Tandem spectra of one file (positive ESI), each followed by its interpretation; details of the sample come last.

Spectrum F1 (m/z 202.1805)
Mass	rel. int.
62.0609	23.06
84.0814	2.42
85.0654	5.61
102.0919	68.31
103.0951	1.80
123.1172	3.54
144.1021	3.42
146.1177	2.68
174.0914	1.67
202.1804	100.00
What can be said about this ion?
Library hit: 4-Hydroxy-1-(2-hydroxyethyl)-2,2,6,6-tetramethylpiperidine; C11H23NO2; [M+H]+; CC1(C)CC(O)CC(C)(C)N1CCO. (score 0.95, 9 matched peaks). It comes off at 0.7 min.
Assigned peaks: m/z 202.1804 precursor; m/z 146.1177 C7H16NO2+ (C4H8 lost); m/z 123.1172 C9H15+ (C2H9NO2 lost); m/z 102.0919 C5H12NO+; m/z 85.0654 C5H9O+; m/z 84.0814 C5H10N+ tetrahydropyridinium (piperidine type); m/z 62.0609 C2H8NO+

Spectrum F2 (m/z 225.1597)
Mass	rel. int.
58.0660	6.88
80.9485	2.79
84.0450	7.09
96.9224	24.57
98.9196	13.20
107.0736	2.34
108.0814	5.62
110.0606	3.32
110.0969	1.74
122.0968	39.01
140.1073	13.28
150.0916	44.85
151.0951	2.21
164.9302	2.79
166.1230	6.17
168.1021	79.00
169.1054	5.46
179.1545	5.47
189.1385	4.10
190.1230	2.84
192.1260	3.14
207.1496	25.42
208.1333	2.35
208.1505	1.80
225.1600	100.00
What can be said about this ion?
C12H21N2O2+; most likely C12H20N2O2 as [M+H]+. No structure assigned. Estimated probability 0.92. It comes off at 0.7 min.
Assigned peaks: m/z 225.1600 precursor; m/z 207.1496 C12H19N2O+ (H2O lost); m/z 179.1545 C11H19N2+ (CH2O2 lost); m/z 168.1021 C9H14NO2+ (C3H7N lost); m/z 166.1230 C10H16NO+ (C2H5NO lost); m/z 150.0916 C9H12NO+ (C3H9NO lost); m/z 140.1073 C8H14NO+ (C4H7NO lost); m/z 122.0968 C8H12N+; m/z 110.0606 C6H8NO+; m/z 108.0814 C7H10N+; m/z 84.0450 C4H6NO+; m/z 58.0660 C3H8N+

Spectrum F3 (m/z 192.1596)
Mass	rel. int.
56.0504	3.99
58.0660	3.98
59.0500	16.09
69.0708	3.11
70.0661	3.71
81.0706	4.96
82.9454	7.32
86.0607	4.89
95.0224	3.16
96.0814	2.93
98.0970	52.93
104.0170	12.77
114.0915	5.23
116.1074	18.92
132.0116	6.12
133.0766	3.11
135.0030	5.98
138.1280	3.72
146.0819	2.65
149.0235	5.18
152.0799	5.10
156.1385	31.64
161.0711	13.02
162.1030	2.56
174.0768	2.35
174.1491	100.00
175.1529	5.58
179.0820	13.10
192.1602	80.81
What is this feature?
Level 3: C9H21NO3 | [M+H]+ | Triisopropanolamine or isomer | CC(O)CN(CC(C)O)CC(C)O. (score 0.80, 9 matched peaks). It comes off at 0.8 min.
Assigned peaks: m/z 192.1602 precursor; m/z 174.1491 C9H20NO2+ (H2O lost); m/z 156.1385 C9H18NO+ (2 H2O lost); m/z 138.1280 C9H16N+ (3 H2O lost); m/z 116.1074 C6H14NO+ (C3H8O2 lost); m/z 114.0915 C6H12NO+ (C3H10O2 lost); m/z 98.0970 C6H12N+ (C3H10O3 lost); m/z 96.0814 C6H10N+ (C3H12O3 lost); m/z 81.0706 C6H9+; m/z 59.0500 C3H7O+

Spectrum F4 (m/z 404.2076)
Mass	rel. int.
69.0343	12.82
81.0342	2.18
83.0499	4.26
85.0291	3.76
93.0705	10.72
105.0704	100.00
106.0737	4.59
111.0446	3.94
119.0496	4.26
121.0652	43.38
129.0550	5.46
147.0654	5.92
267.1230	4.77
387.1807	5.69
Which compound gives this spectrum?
C22H30NO6+; most likely C22H26O6 as [M+NH4]+. No structure assigned. Estimated probability 0.98. It comes off at 0.9 min.
Assigned peaks: m/z 147.0654 C6H11O4+; m/z 129.0550 C6H9O3+; m/z 121.0652 C8H9O+; m/z 119.0496 C8H7O+; m/z 105.0704 C8H9+; m/z 93.0705 C7H9+; m/z 83.0499 C5H7O+; m/z 69.0343 C4H5O+
Ranked candidates for C22H26O6 [M+NH4]+: Cc1ccc(C2OC3COC(c4ccc(C)cc4)OC3C(C(O)CO)O2)cc1 (0.47); Cc1ccc(C2OCC(C(O)C(O)C3COC(c4ccc(C)cc4)O3)O2)cc1 (0.09); Cc1ccccc1C1OC2COC(c3ccccc3C)OC2C(C(O)CO)O1 (0.04); Cc1ccc(C2OCC(C3OC(c4ccc(C)cc4)OC3C(O)CO)O2)cc1 (0.03); not listed (0.37)

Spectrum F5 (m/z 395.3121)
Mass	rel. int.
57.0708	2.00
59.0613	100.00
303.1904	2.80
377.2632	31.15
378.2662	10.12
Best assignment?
Composition C19H43N2O6+; not identified further. This ion alone may not settle the call. Estimated probability 0.96. It comes off at 0.9 min.
Assigned peaks: m/z 59.0613 C2H7N2+

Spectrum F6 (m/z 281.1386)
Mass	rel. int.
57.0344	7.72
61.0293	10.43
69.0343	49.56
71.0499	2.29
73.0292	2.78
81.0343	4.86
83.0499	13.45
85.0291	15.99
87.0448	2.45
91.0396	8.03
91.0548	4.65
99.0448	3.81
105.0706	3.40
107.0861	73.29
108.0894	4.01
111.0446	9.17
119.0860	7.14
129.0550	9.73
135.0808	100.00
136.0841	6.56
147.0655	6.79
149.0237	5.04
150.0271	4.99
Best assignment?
Composition C15H21O5+; not identified further. Estimated probability 1.00. It comes off at 0.9 min.
Assigned peaks: m/z 149.0237 C8H5O3+; m/z 147.0655 C6H11O4+; m/z 135.0808 C9H11O+; m/z 129.0550 C6H9O3+; m/z 119.0860 C9H11+; m/z 111.0446 C6H7O2+; m/z 107.0861 C8H11+; m/z 91.0548 C7H7+; m/z 91.0396 C3H7O3+; m/z 85.0291 C4H5O2+; m/z 83.0499 C5H7O+; m/z 81.0343 C5H5O+; m/z 69.0343 C4H5O+; m/z 61.0293 C2H5O2+; m/z 57.0344 C3H5O+
Ranked candidates for C15H22O6 [M+H-H2O]+: Cc1ccc(C2OC(CO)C(O)C(C(O)CO)O2)cc1C (0.27); Cc1ccc(C2OCC(O)C(C(O)C(O)CO)O2)cc1C (0.09); Cc1ccc(C2OCC(O)C(C(O)C(O)CO)O2)c(C)c1 (0.07); not listed (0.57)

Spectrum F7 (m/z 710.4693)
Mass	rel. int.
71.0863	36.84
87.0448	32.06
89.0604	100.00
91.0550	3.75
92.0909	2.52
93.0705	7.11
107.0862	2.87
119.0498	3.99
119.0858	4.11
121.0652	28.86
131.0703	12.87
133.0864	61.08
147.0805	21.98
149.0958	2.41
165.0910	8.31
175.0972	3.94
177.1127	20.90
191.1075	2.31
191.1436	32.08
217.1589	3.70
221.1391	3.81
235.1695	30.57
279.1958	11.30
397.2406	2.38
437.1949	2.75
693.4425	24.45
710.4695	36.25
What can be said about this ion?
C35H68NO13+; most likely C35H64O13 as [M+NH4]+. No structure assigned. Estimated probability 0.99. It comes off at 1.0 min.
Assigned peaks: m/z 710.4695 precursor; m/z 235.1695 C15H23O2+; m/z 191.1436 C13H19O+; m/z 177.1127 C8H17O4+; m/z 165.0910 C10H13O2+; m/z 147.0805 C10H11O+; m/z 133.0864 C6H13O3+; m/z 131.0703 C6H11O3+; m/z 121.0652 C8H9O+; m/z 119.0858 C9H11+; m/z 93.0705 C7H9+; m/z 89.0604 C4H9O2+; m/z 87.0448 C4H7O2+; m/z 71.0863 C5H11+
Ranked candidates for C35H64O13 [M+NH4]+: CCC(C)(C)c1ccc(OCCOCCOCCOCCOCCOCCOCCOCCOCCOCCOCCOCCO)cc1 (in silico) (0.19); not listed (0.81)

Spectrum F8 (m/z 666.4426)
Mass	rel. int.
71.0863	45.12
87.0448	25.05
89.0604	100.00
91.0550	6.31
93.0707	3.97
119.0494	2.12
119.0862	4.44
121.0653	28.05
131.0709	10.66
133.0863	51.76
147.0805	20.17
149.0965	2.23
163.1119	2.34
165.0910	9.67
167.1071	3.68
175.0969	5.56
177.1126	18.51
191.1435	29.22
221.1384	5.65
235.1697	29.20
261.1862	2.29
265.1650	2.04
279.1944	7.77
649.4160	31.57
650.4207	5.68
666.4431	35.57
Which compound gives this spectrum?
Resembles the [M+NH4]+ spectrum of Nonoxynol-9 (CCCCCCCCCc1ccc(OCCOCCOCCOCCOCCOCCOCCOCCOCCO)cc1, m/z 634.4525); the precursor differs by +O2. Ion C33H64NO12+, neutral C33H60O12. The formula is firmer than the structure. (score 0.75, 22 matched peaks). It comes off at 1.0 min.
Assigned peaks: m/z 666.4431 precursor; m/z 177.1126 C8H17O4+; m/z 175.0969 C8H15O4+; m/z 165.0910 C10H13O2+; m/z 163.1119 C11H15O+; m/z 149.0965 C10H13O+; m/z 147.0805 C10H11O+; m/z 133.0863 C6H13O3+; m/z 131.0709 C6H11O3+; m/z 121.0653 C8H9O+; m/z 119.0862 C9H11+; m/z 119.0494 C8H7O+; m/z 93.0707 C7H9+; m/z 91.0550 C7H7+; m/z 89.0604 C4H9O2+; m/z 87.0448 C4H7O2+; m/z 71.0863 C5H11+

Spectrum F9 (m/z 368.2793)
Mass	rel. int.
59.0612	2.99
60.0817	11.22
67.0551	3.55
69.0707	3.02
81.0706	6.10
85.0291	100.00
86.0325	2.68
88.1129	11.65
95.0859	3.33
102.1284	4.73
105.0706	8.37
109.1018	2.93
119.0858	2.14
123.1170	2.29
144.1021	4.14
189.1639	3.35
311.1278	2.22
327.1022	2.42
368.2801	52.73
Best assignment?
Composition C21H38NO4+; not identified further. Likely class: Fatty Acyls. Estimated probability 1.00. It comes off at 1.0 min.
Assigned peaks: m/z 368.2801 precursor; m/z 144.1021 C7H14NO2+; m/z 105.0706 C8H9+; m/z 102.1284 C6H16N+; m/z 88.1129 C5H14N+; m/z 85.0291 C4H5O2+; m/z 81.0706 C6H9+; m/z 60.0817 C3H10N+

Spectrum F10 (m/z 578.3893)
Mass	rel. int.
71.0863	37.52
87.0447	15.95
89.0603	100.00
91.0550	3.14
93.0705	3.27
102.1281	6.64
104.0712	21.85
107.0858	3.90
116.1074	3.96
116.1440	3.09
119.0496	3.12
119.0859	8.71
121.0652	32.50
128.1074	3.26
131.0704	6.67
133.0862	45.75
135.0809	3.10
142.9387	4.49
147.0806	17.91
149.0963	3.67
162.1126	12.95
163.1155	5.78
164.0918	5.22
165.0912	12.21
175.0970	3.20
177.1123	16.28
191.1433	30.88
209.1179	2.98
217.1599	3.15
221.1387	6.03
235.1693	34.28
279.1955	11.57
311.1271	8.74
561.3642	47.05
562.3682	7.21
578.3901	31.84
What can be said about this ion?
Composition C29H56NO10+; not identified further. Estimated probability 0.97. It comes off at 1.0 min.
Assigned peaks: m/z 578.3901 precursor; m/z 561.3642 C29H53O10+ (NH3 lost); m/z 221.1387 C10H21O5+; m/z 191.1433 C13H19O+; m/z 177.1123 C8H17O4+; m/z 165.0912 C10H13O2+; m/z 164.0918 C6H14NO4+; m/z 162.1126 C7H16NO3+; m/z 147.0806 C10H11O+; m/z 133.0862 C6H13O3+; m/z 131.0704 C6H11O3+; m/z 121.0652 C8H9O+; m/z 119.0859 C9H11+; m/z 89.0603 C4H9O2+; m/z 87.0447 C4H7O2+; m/z 71.0863 C5H11+

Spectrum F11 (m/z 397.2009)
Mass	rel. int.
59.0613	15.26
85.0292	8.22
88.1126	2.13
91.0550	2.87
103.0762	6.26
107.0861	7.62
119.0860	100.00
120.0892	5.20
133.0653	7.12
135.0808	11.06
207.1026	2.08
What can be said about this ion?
Composition C24H29O5+; not identified further. Estimated probability 0.96. It comes off at 1.1 min.
Assigned peaks: m/z 135.0808 C9H11O+; m/z 133.0653 C9H9O+; m/z 119.0860 C9H11+; m/z 107.0861 C8H11+; m/z 103.0762 C5H11O2+; m/z 85.0292 C4H5O2+
Ranked candidates for C24H30O6 [M+H-H2O]+: Dimethyldibenzylidene sorbitol, Cc1ccc(C2OC3COC(c4ccc(C)c(C)c4)OC3C(C(O)CO)O2)cc1C (0.21); Cc1ccc(C)c(C2OC3COC(c4cc(C)ccc4C)OC3C(C(O)CO)O2)c1 (0.07); not listed (0.72)

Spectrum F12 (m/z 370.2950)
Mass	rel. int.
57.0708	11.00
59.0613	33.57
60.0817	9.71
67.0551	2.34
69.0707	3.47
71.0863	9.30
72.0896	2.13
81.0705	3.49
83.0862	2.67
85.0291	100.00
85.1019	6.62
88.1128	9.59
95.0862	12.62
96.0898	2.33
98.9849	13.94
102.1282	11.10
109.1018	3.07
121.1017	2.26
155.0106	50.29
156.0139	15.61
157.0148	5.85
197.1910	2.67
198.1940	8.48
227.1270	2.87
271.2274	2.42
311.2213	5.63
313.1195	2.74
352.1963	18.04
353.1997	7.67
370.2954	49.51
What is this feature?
Level 3: CAR 14:1 | C21H39NO4 | [M+H]+. It comes off at 1.1 min.
Assigned peaks: m/z 370.2954 precursor; m/z 102.1282 C6H16N+; m/z 95.0862 C7H11+; m/z 88.1128 C5H14N+; m/z 85.1019 C6H13+; m/z 85.0291 C4H5O2+; m/z 71.0863 C5H11+; m/z 60.0817 C3H10N+; m/z 57.0708 C4H9+

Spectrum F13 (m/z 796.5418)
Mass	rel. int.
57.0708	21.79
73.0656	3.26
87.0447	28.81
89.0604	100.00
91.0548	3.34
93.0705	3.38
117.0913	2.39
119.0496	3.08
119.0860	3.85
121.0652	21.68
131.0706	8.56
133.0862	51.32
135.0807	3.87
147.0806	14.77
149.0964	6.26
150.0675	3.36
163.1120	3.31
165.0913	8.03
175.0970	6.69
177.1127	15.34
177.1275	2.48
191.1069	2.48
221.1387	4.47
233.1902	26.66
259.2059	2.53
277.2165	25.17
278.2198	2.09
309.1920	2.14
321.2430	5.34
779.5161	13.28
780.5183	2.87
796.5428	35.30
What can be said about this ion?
C40H78NO14+; most likely C40H74O14 as [M+NH4]+. No structure assigned. Likely class: Benzene and substituted derivatives. Estimated probability 0.98. It comes off at 1.1 min.
Assigned peaks: m/z 796.5428 precursor; m/z 321.2430 C20H33O3+; m/z 233.1902 C16H25O+; m/z 221.1387 C10H21O5+; m/z 177.1127 C8H17O4+; m/z 175.0970 C8H15O4+; m/z 165.0913 C10H13O2+; m/z 149.0964 C10H13O+; m/z 147.0806 C10H11O+; m/z 133.0862 C6H13O3+; m/z 131.0706 C6H11O3+; m/z 121.0652 C8H9O+; m/z 89.0604 C4H9O2+; m/z 87.0447 C4H7O2+; m/z 57.0708 C4H9+
Ranked candidates for C40H74O14 [M+NH4]+: Triton X-100.13, CC(C)(C)CC(C)(C)c1ccc(OCCOCCOCCOCCOCCOCCOCCOCCOCCOCCOCCOCCOCCO)cc1 (0.48); CCCCCCCCc1ccc(OCCOCCOCCOCCOCCOCCOCCOCCOCCOCCOCCOCCOCCO)cc1 (0.15); not listed (0.37)

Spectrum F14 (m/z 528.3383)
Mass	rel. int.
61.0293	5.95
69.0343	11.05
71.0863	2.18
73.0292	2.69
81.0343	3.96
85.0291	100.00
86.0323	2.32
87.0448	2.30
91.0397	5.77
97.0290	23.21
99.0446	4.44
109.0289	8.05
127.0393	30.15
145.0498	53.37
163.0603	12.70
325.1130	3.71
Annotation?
[M+NH4]+ of C24H46O11; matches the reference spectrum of CCCCCCCCCCCCOC1OC(CO)C(OC2OC(CO)C(O)C(O)C2O)C(O)C1O. Chain isomers are possible. Class: Lipids and lipid-like molecules / Fatty Acyls. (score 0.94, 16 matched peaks). It comes off at 1.2 min.
Assigned peaks: m/z 163.0603 C6H11O5+; m/z 145.0498 C6H9O4+; m/z 127.0393 C6H7O3+; m/z 109.0289 C6H5O2+; m/z 99.0446 C5H7O2+; m/z 97.0290 C5H5O2+; m/z 91.0397 C3H7O3+; m/z 87.0448 C4H7O2+; m/z 85.0291 C4H5O2+; m/z 81.0343 C5H5O+; m/z 73.0292 C3H5O2+; m/z 69.0343 C4H5O+; m/z 61.0293 C2H5O2+

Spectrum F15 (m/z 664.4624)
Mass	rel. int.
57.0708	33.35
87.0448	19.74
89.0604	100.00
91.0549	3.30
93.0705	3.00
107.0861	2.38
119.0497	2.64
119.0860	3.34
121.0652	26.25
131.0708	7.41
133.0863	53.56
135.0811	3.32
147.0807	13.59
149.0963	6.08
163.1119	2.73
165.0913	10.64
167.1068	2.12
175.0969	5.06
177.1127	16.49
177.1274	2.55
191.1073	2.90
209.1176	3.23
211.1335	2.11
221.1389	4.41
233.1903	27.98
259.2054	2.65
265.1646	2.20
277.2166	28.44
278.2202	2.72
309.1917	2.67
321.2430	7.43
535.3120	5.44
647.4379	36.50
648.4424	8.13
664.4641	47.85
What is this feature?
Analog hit: Nonoxynol-9 | CCCCCCCCCc1ccc(OCCOCCOCCOCCOCCOCCOCCOCCOCCO)cc1 | [M+NH4]+ | delta +30.0106 | +CH2O. Ion C34H66NO11+, neutral C34H62O11. The link is tentative. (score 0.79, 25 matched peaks). It comes off at 1.2 min.
Assigned peaks: m/z 664.4641 precursor; m/z 647.4379 C34H63O11+ (NH3 lost); m/z 321.2430 C20H33O3+; m/z 277.2166 C18H29O2+; m/z 221.1389 C10H21O5+; m/z 211.1335 C12H19O3+; m/z 209.1176 C12H17O3+; m/z 191.1073 C12H15O2+; m/z 177.1127 C8H17O4+; m/z 175.0969 C8H15O4+; m/z 165.0913 C10H13O2+; m/z 163.1119 C11H15O+; m/z 149.0963 C10H13O+; m/z 147.0807 C10H11O+; m/z 135.0811 C9H11O+; m/z 133.0863 C6H13O3+; m/z 131.0708 C6H11O3+; m/z 121.0652 C8H9O+; m/z 119.0860 C9H11+; m/z 119.0497 C8H7O+; m/z 93.0705 C7H9+; m/z 91.0549 C7H7+; m/z 89.0604 C4H9O2+; m/z 87.0448 C4H7O2+; m/z 57.0708 C4H9+

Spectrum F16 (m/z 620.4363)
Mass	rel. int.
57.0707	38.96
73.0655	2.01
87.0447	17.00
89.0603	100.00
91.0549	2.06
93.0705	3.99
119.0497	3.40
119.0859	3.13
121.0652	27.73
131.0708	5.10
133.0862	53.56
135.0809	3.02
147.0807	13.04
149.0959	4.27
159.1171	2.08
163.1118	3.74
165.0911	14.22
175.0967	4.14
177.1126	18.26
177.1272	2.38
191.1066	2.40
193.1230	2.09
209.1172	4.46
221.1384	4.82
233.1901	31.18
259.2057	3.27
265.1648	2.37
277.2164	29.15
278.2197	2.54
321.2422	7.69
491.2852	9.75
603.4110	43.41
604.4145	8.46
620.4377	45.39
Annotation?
C32H62NO10+; most likely C32H58O10 as [M+NH4]+. No structure assigned. Estimated probability 1.00. It comes off at 1.2 min.
Assigned peaks: m/z 620.4377 precursor; m/z 177.1126 C8H17O4+; m/z 175.0967 C8H15O4+; m/z 165.0911 C10H13O2+; m/z 149.0959 C10H13O+; m/z 147.0807 C10H11O+; m/z 133.0862 C6H13O3+; m/z 131.0708 C6H11O3+; m/z 121.0652 C8H9O+; m/z 89.0603 C4H9O2+; m/z 87.0447 C4H7O2+; m/z 57.0707 C4H9+
Ranked candidates for C32H58O10 [M+NH4]+: Igepal CA, CC(C)(C)CC(C)(C)c1ccc(OCCOCCOCCOCCOCCOCCOCCOCCOCCO)cc1 (0.48); CCCCCCCCc1ccc(OCCOCCOCCOCCOCCOCCOCCOCCOCCO)cc1 (0.10); not listed (0.42)

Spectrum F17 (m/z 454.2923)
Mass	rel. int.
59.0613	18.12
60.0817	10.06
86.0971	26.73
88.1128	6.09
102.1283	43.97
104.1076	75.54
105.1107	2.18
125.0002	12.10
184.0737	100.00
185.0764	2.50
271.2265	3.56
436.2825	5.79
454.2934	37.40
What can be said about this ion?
Fragments are those of a lysophosphatidylcholine. Mass fits LPC 13:0, C21H44NO7P, as [M+H]+. It comes off at 1.2 min.
Assigned peaks: m/z 454.2934 precursor; m/z 184.0737 C5H15NO4P+; m/z 125.0002 C2H6O4P+; m/z 104.1076 C5H14NO+; m/z 102.1283 C6H16N+; m/z 88.1128 C5H14N+; m/z 86.0971 C5H12N+; m/z 60.0817 C3H10N+

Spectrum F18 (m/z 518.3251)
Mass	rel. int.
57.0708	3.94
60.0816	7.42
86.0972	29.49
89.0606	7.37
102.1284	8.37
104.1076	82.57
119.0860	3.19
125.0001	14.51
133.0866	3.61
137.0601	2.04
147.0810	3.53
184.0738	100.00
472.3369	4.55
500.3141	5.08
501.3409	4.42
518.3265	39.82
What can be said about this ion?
lysophosphatidylcholine; LPC 18:3; C26H48NO7P; [M+H]+. It comes off at 1.3 min.
Assigned peaks: m/z 518.3265 precursor; m/z 184.0738 C5H15NO4P+; m/z 125.0001 C2H6O4P+; m/z 104.1076 C5H14NO+; m/z 102.1284 C6H16N+; m/z 86.0972 C5H12N+; m/z 60.0816 C3H10N+

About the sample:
Organism or sample type: Homo sapiens
Run details: extract: chloroform/methanol (2:1); material: plasma; method: positive mode (ESI+)
Data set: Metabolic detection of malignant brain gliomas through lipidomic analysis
Tags: Malignant brain gliomas, Lipidomics
Repository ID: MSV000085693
